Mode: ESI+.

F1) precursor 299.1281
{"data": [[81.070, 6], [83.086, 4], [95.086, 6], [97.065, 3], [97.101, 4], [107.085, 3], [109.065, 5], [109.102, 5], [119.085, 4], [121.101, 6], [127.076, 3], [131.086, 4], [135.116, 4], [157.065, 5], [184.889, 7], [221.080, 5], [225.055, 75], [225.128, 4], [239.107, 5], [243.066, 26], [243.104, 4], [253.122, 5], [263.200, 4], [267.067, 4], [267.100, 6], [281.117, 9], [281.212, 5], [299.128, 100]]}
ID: Likely formula C18H18O4 ([M+H]+, ion C18H19O4+). Confidence 0.84. Eluted at 9.3 min.

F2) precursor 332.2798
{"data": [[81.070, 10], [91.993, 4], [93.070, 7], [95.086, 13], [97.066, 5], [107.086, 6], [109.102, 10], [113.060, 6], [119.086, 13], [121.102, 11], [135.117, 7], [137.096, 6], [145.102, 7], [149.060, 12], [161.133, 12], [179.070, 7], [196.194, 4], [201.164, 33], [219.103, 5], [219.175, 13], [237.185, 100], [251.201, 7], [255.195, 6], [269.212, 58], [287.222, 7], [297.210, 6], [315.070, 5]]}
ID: Composition C18H38NO4+; not identified further. Confidence 0.98. Eluted at 9.2 min.

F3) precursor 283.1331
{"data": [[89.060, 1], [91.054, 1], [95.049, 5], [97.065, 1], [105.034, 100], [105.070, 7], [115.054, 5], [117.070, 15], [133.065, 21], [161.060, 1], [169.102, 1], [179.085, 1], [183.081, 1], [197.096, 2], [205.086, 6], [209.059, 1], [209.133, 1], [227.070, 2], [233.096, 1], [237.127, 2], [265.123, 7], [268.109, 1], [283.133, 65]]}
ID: Composition C18H19O3+; not identified further. Possibly formed in the source. Confidence 1.00. Eluted at 9.3 min.

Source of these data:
Source given for the study: environmental samples
Instrument: Q Exactive
Study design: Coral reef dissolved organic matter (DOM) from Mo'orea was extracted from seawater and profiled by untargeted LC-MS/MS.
Material: seawater DOM (PPL extract)
Method: Q Exactive LC-MS/MS, PPL extract
Setting: coral reef, Mo'orea
Project: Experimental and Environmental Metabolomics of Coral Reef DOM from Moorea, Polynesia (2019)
